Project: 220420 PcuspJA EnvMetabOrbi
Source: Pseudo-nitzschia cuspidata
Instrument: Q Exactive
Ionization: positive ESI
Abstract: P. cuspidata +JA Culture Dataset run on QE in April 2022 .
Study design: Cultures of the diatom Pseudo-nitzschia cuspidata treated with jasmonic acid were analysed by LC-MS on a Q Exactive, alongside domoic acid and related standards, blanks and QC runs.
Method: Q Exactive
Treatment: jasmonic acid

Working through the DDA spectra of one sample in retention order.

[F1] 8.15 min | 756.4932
strong (>30%): 285.243 [C17H33O3+] 495.441 [C31H59O4+]
medium (5-30%): 81.070 [C6H9+] 85.101 [C6H13+] 95.086 [C7H11+] 109.101 [C8H13+] 211.206 [C14H27O+] 511.257 [C23H43O10S+]
weak (<5%): 83.086 97.101 109.028 111.044 111.117 123.117 [C9H15+] 191.001 241.162 316.889 437.222 567.041
Call: sulfoquinovosyldiacylglycerol; SQDG 14:0_14:0; C37H70O12S; [M+NH4]+.

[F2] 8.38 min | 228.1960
strong (>30%): 81.070 [C6H9+ (loss of C7H17NO2)] 95.086 [C7H11+ (loss of C6H15NO2)] 228.196 [precursor]
medium (5-30%): 79.054 [C6H7+ (loss of C7H19NO2)] 83.086 [C6H11+ (loss of C7H15NO2)] 91.054 [C7H7+ (loss of C6H19NO2)] 93.070 [C7H9+ (loss of C6H17NO2)] 97.065 [C6H9O+ (loss of C7H17NO)] 97.101 [C7H13+ (loss of C6H13NO2)] 105.070 [C8H9+ (loss of C5H17NO2)] 109.101 [C8H13+ (loss of C5H13NO2)] 111.080 [C7H11O+ (loss of C6H15NO)] 119.086 [C9H11+ (loss of C4H15NO2)] 133.101 [C10H13+ (loss of C3H13NO2)] 135.117 [C10H15+ (loss of C3H11NO2)] 161.133 [C12H17+ (loss of CH9NO2)] 175.148 [C13H19+ (loss of 2 H2O + NH3)] 178.159 [C12H20N+ (loss of CH6O2)] 179.143 [C12H19O+ (loss of CH7NO)] 196.170 [C12H22NO+ (loss of CH4O)] 211.169 [C13H23O2+ (loss of NH3)]
weak (<5%): 84.081 [C5H10N+ (loss of C8H16O2)] 85.065 [C5H9O+ (loss of C8H17NO)] 99.080 [C6H11O+ (loss of C7H15NO)] 100.076 [C5H10NO+ (loss of C8H16O)] 107.086 [C8H11+ (loss of C5H15NO2)] 114.092 [C6H12NO+ (loss of C7H14O)] 121.101 [C9H13+ (loss of C4H13NO2)] 134.097 137.096 137.133 [C10H17+ (loss of C3H9NO2)] 147.117 [C11H15+ (loss of C2H11NO2)] 149.133 [C11H17+ (loss of C2H9NO2)] 151.112 151.148 [C11H19+ (loss of C2H7NO2)] 193.159 [C13H21O+ (loss of H2O + NH3)]
Call: Composition C13H26NO2+; not identified further. (p = 1.00)

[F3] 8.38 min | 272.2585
strong (>30%): 254.248 [C16H32NO+ (loss of H2O)] 272.258 [precursor]
medium (5-30%): 86.060 [C4H8NO+ (loss of C12H26O)] 100.076 [C5H10NO+ (loss of C11H24O)]
Call: Likely formula C16H33NO2 ([M+H]+, ion C16H34NO2+). (p = 0.81).
Ranked candidates for C16H33NO2 [M+H]+: CCCCCCCCCCCCN1CCOC(O)C1 (in silico): 11% | not listed: 89%

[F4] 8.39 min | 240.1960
strong (>30%): 81.070 [C6H9+ (loss of C8H17NO2)] 95.086 [C7H11+ (loss of C7H15NO2)] 100.112 109.101 [C8H13+ (loss of C6H13NO2)] 121.101 [C9H13+ (loss of C5H13NO2)]
medium (5-30%): 79.054 [C6H7+ (loss of C8H19NO2)] 80.948 83.086 [C6H11+ (loss of C8H15NO2)] 89.060 91.054 [C7H7+ (loss of C7H19NO2)] 93.070 [C7H9+ (loss of C7H17NO2)] 97.101 [C7H13+ (loss of C7H13NO2)] 105.070 [C8H9+ (loss of C6H17NO2)] 107.086 [C8H11+ (loss of C6H15NO2)] 119.086 [C9H11+ (loss of C5H15NO2)] 123.081 [C8H11O+ (loss of C6H15NO)] 126.128 131.085 [C10H11+ (loss of C4H15NO2)] 135.117 [C10H15+ (loss of C4H11NO2)] 145.101 [C11H13+ (loss of C3H13NO2)] 149.097 159.117 [C12H15+ (loss of C2H11NO2)] 167.155 175.148 [C13H19+ (loss of CH7NO2)] 177.164 [C13H21+ (loss of CH5NO2)] 187.148 [C14H19+ (loss of 2 H2O + NH3)] 195.123 205.160 [C14H21O+ (loss of H2O + NH3)] 223.169 [C14H23O2+ (loss of NH3)] 240.197 [precursor]
weak (<5%): 79.105 83.049 [C5H7O+ (loss of C9H19NO)] 149.133 [C11H17+ (loss of C3H9NO2)] 169.170
Call: Composition C14H26NO2+; not identified further. (p = 0.99)

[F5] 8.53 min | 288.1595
strong (>30%): 88.076 [C4H10NO+] 106.086 [C4H12NO2+ (loss of C13H10O)]
medium (5-30%): 85.101 [C6H13+]
weak (<5%): 270.279
Call: Composition C17H22NO3+; not identified further. (p = 0.94)

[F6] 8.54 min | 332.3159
strong (>30%): 332.316 [precursor]
medium (5-30%): 88.076 [C4H10NO+] 132.102 [C6H14NO2+] 150.113 [C6H16NO3+ (loss of C13H26)] 270.279 [C17H36NO+ (loss of C2H6O2)]
weak (<5%): 85.101 [C6H13+] 102.091 [C5H12NO+] 106.086 114.091 [C6H12NO+] 288.290 [C17H38NO2+ (loss of C2H4O)] 314.306 [C19H40NO2+ (loss of H2O)]
Call: Composition C19H42NO3+; not identified further. Class: Organonitrogen compounds. (p = 0.98)

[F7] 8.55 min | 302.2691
strong (>30%): 302.269 [precursor]
medium (5-30%): 88.076 [C4H10NO+] 230.248 [C14H32NO+ (loss of C3H4O2)] 256.264 [C16H34NO+ (loss of CH2O2)]
weak (<5%): 85.101 102.091 [C5H12NO+] 116.071 134.081 [C5H12NO3+ (loss of C12H24)] 212.238 [C14H30N+ (loss of C3H6O3)] 274.274 284.260
Call: Likely formula C17H35NO3 ([M+H]+, ion C17H36NO3+). Class: Carboxylic acids and derivatives. (p = 0.76).
Ranked candidates for C17H35NO3 [M+H]+: 2-[dodecyl(2-hydroxyethyl)amino]propanoic acid, CCCCCCCCCCCCN(CCO)C(C)C(=O)O: 28% | not listed: 72%

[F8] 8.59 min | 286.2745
strong (>30%): 86.060 [C4H8NO+] 268.264 [C17H34NO+ (loss of H2O)] 286.274 [precursor]
medium (5-30%): 100.076 [C5H10NO+ (loss of C12H26O)]
weak (<5%): 85.101 88.076 104.071 256.264 [C16H34NO+ (loss of CH2O)]
Call: Likely formula C17H35NO2 ([M+H]+, ion C17H36NO2+). (p = 0.89)

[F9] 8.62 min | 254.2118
strong (>30%): 208.206 [C14H26N+ (loss of CH2O2)] 254.212 [precursor]
medium (5-30%): 81.070 [C6H9+ (loss of C9H19NO2)] 83.086 [C6H11+ (loss of C9H17NO2)] 93.070 [C7H9+ (loss of C8H19NO2)] 95.086 [C7H11+ (loss of C8H17NO2)] 97.101 [C7H13+ (loss of C8H15NO2)] 107.086 [C8H11+ (loss of C7H17NO2)] 109.101 [C8H13+ (loss of C7H15NO2)] 121.101 [C9H13+ (loss of C6H15NO2)] 124.112 [C8H14N+ (loss of C7H14O2)] 135.117 [C10H15+ (loss of C5H13NO2)] 138.128 [C9H16N+ (loss of C6H12O2)] 149.133 [C11H17+ (loss of C4H11NO2)] 152.144 [C10H18N+ (loss of C5H10O2)] 166.159 [C11H20N+ (loss of C4H8O2)] 191.179 [C14H23+ (loss of CH5NO2)] 209.190 [C14H25O+ (loss of CH3NO)] 218.190 [C15H24N+ (loss of 2 H2O)] 226.217 [C14H28NO+ (loss of CO)] 236.201 [C15H26NO+ (loss of H2O)]
weak (<5%): 79.054 [C6H7+ (loss of C9H21NO2)] 85.101 [C6H13+ (loss of C9H15NO2)] 90.977 91.055 [C7H7+ (loss of C8H21NO2)] 91.889 97.065 [C6H9O+ (loss of C9H19NO)] 100.076 [C5H10NO+ (loss of C10H18O)] 110.097 [C7H12N+ (loss of C8H16O2)] 111.081 [C7H11O+ (loss of C8H17NO)] 111.117 [C8H15+ (loss of C7H13NO2)] 114.092 [C6H12NO+ (loss of C9H16O)] 123.117 [C9H15+ (loss of C6H13NO2)] 125.096 [C8H13O+ (loss of C7H15NO)] 128.107 [C7H14NO+ (loss of C8H14O)] 201.164 [C15H21+ (loss of 2 H2O + NH3)]
Call: Composition C15H28NO2+; not identified further. (p = 0.99)

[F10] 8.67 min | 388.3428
strong (>30%): 159.102 [C8H15O3+] 256.264 [C16H34NO+ (loss of C6H12O3)] 388.343 [precursor]
medium (5-30%): 88.076 [C4H10NO+] 102.092 [C5H12NO+] 274.275 [C16H36NO2+ (loss of C6H10O2)]
weak (<5%): 79.055 80.948 82.945 129.055 141.091 221.934 310.093
Call: Ion formula probably C22H46NO4+. (p = 0.63)

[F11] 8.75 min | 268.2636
strong (>30%): 268.264 [precursor]
medium (5-30%): 86.060 [C4H8NO+ (loss of C13H26)] 100.076 [C5H10NO+ (loss of C12H24)]
weak (<5%): 80.948 142.115 189.127 195.122
Call: Composition C17H34NO+; not identified further. (p = 1.00).
Ranked candidates for C17H33NO [M+H]+: 1-tridecylpyrrolidin-2-one, CCCCCCCCCCCCCN1CCCC1=O: 11% | not listed: 89%

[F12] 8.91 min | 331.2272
strong (>30%): 185.133 [C14H17+ (loss of C7H14O3)] 191.143 [C13H19O+ (loss of C8H12O2)] 203.144 [C14H19O+ (loss of C7H12O2)] 233.154 [C15H21O2+ (loss of C6H10O)] 295.229
medium (5-30%): 80.948 81.070 [C6H9+] 85.101 [C6H13+] 93.070 [C7H9+] 95.086 [C7H11+] 107.086 [C8H11+] 111.080 [C7H11O+] 113.096 [C7H13O+] 119.086 [C9H11+] 121.101 [C9H13+] 123.081 [C8H11O+] 130.086 139.111 [C9H15O+ (loss of C12H16O2)] 141.091 [C8H13O2+ (loss of C13H18O)] 147.117 [C11H15+ (loss of C10H16O3)] 149.096 [C10H13O+ (loss of C11H18O2)] 161.133 [C12H17+ (loss of C9H14O3)] 165.128 [C11H17O+ (loss of C10H14O2)] 173.133 [C13H17+ (loss of C8H14O3)] 175.148 [C13H19+ (loss of C8H12O3)] 183.138 [C11H19O2+ (loss of C10H12O)] 185.117 [C10H17O3+ (loss of C11H14)] 197.132 [C15H17+ (loss of C6H14O3)] 211.133 [C12H19O3+ (loss of C9H12)] 215.143 [C15H19O+ (loss of C6H12O2)] 265.196 [C20H25+ (loss of CH6O3)] 277.218 283.206 [C20H27O+ (loss of CH4O2)] 301.216 [C20H29O2+ (loss of CH2O)] 313.216 [C21H29O2+ (loss of H2O)] 331.225 [precursor]
Call: Composition C21H31O3+; not identified further. (p = 0.99)

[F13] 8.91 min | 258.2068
strong (>30%): 226.180 [C13H24NO2+ (loss of CH4O)]
medium (5-30%): 81.070 [C6H9+ (loss of C8H19NO3)] 83.086 [C6H11+ (loss of C8H17NO3)] 95.086 [C7H11+ (loss of C7H17NO3)] 97.101 [C7H13+ (loss of C7H15NO3)] 107.086 [C8H11+ (loss of C6H17NO3)] 121.101 [C9H13+ (loss of C5H15NO3)] 163.148 [C12H19+ (loss of C2H9NO3)] 173.133 [C13H17+ (loss of CH11NO3)] 180.175 [C12H22N+ (loss of C2H6O3)] 181.159 [C12H21O+ (loss of C2H7NO2)] 208.170 [C13H22NO+ (loss of CH6O2)]
weak (<5%): 93.070 97.065 109.101 111.081 124.112 131.086 135.117 191.143 198.185 [C12H24NO+ (loss of C2H4O2)] 258.206 [precursor]
Call: Composition C14H28NO3+; not identified further. Class: Fatty Acyls. (p = 1.00)

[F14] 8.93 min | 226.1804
strong (>30%): 163.148 [C12H19+ (loss of CH5NO2)] 180.175 [C12H22N+ (loss of CH2O2)] 226.180 [precursor]
medium (5-30%): 79.055 [C6H7+ (loss of C7H17NO2)] 81.070 [C6H9+ (loss of C7H15NO2)] 83.086 [C6H11+ (loss of C7H13NO2)] 91.054 [C7H7+ (loss of C6H17NO2)] 93.070 [C7H9+ (loss of C6H15NO2)] 95.086 [C7H11+ (loss of C6H13NO2)] 97.065 [C6H9O+ (loss of C7H15NO)] 97.101 [C7H13+ (loss of C6H11NO2)] 107.086 [C8H11+ (loss of C5H13NO2)] 111.081 [C7H11O+ (loss of C6H13NO)] 114.091 [C6H12NO+ (loss of C7H12O)] 121.101 [C9H13+ (loss of C4H11NO2)] 124.112 [C8H14N+ (loss of C5H10O2)] 131.086 [C10H11+ (loss of C3H13NO2)] 138.128 [C9H16N+ (loss of C4H8O2)] 173.133 [C13H17+ (loss of 2 H2O + NH3)] 181.159 [C12H21O+ (loss of CH3NO)] 198.185 208.170 [C13H22NO+ (loss of H2O)]
weak (<5%): 86.060 96.081 [C6H10N+ (loss of C7H14O2)] 100.076 [C5H10NO+ (loss of C8H14O)] 109.101 [C8H13+ (loss of C5H11NO2)] 110.097 [C7H12N+ (loss of C6H12O2)] 123.117 [C9H15+ (loss of C4H9NO2)] 125.096 [C8H13O+ (loss of C5H11NO)] 128.107 [C7H14NO+ (loss of C6H10O)] 135.117 [C10H15+ (loss of C3H9NO2)] 149.132 [C11H17+ (loss of C2H7NO2)] 156.175 161.970 190.159 [C13H20N+ (loss of 2 H2O)] 191.143 [C13H19O+ (loss of H2O + NH3)]
Call: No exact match. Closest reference: Brassylic acid, O=C(O)CCCCCCCCCCCC(=O)O ([M+H-H2O]+ 227.1642), shifted by -0.9840 (+HN -O). (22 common, 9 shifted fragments) Ion formula C13H24NO2+. Reads as O replaced by NH (such as acid to amide). The link is tentative. Co-elutes with F13, which gives this ion as a fragment: possibly formed in the source.

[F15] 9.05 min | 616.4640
strong (>30%): 117.091 [C6H13O2+] 175.133 [C9H19O3+]
medium (5-30%): 101.096 [C6H13O+] 115.075 [C6H11O2+] 233.175 [C12H25O4+] 316.242 427.308
weak (<5%): 80.948 83.099 87.044 [C4H7O2+] 89.060 [C4H9O2+] 97.065 99.080 [C6H11O+] 220.794 316.198 316.310 317.376 521.375 539.277
Call: [M+NH4]+ of C30H62O11: PPG (10), CC(O)COC(C)COC(C)COC(C)COC(C)COC(C)COC(C)COC(C)COC(C)COC(C)CO, or an isomer much like it. Class: Organooxygen compounds. (p = 0.92).
Ranked candidates for C30H62O11 [M+NH4]+: PPG (10), CC(O)COC(C)COC(C)COC(C)COC(C)COC(C)COC(C)COC(C)COC(C)COC(C)CO: 47% | CC(O)COC(C)COC(C)COC(C)COC(C)COCC(C)OCC(C)OCC(C)OCC(C)OCC(C)O: 10% | not listed: 43%

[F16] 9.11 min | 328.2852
strong (>30%): 99.044 [C5H7O2+] 256.264 [C16H34NO+ (loss of C3H4O2)] 328.285 [precursor]
medium (5-30%): 88.076 [C4H10NO+] 102.092 [C5H12NO+]
weak (<5%): 80.948 139.039 181.050 199.061
Call: Ion formula probably C19H38NO3+. (p = 0.81)

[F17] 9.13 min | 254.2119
strong (>30%): 81.070 [C6H9+ (loss of C9H19NO2)] 95.086 [C7H11+ (loss of C8H17NO2)] 109.101 [C8H13+ (loss of C7H15NO2)] 121.101 [C9H13+ (loss of C6H15NO2)] 237.185 [C15H25O2+ (loss of NH3)]
medium (5-30%): 79.055 [C6H7+ (loss of C9H21NO2)] 83.086 [C6H11+ (loss of C9H17NO2)] 93.070 [C7H9+ (loss of C8H19NO2)] 97.101 [C7H13+ (loss of C8H15NO2)] 107.086 [C8H11+ (loss of C7H17NO2)] 119.086 [C9H11+ (loss of C6H17NO2)] 123.117 [C9H15+ (loss of C6H13NO2)] 133.101 [C10H13+ (loss of C5H15NO2)] 135.117 [C10H15+ (loss of C5H13NO2)] 137.096 [C9H13O+ (loss of C6H15NO)] 145.102 149.133 [C11H17+ (loss of C4H11NO2)] 159.117 [C12H15+ (loss of C3H13NO2)] 191.180 [C14H23+ (loss of CH5NO2)] 201.164 [C15H21+ (loss of 2 H2O + NH3)] 219.175 [C15H23O+ (loss of H2O + NH3)] 254.212 [precursor]
weak (<5%): 91.054 97.065 [C6H9O+ (loss of C9H19NO)] 105.070 111.081 111.117 123.080 [C8H11O+ (loss of C7H17NO)] 131.086 [C10H11+ (loss of C5H17NO2)] 149.097 161.133 163.112 163.148 173.133 [C13H17+ (loss of C2H11NO2)] 181.122 189.164
Call: Composition C15H28NO2+; not identified further. (p = 0.97)

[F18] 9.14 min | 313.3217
strong (>30%): 142.159 [C9H20N+ (loss of C10H21NO)] 172.170 [C10H22NO+ (loss of C9H19N)] 313.322 [precursor]
weak (<5%): 81.070 83.086 85.102 [C6H13+] 95.086 [C7H11+] 109.101 130.159 184.170 [C11H22NO+ (loss of C8H19N)] 210.121 211.123 239.118 268.264
Call: Likely formula C19H40N2O ([M+H]+, ion C19H41N2O+). Class: Carboxylic acids and derivatives. (p = 0.98).
Ranked candidates for C19H40N2O [M+H]+: CCCCCCCCNCCC(=O)NCCCCCCCC (in silico): 10% | not listed: 90%
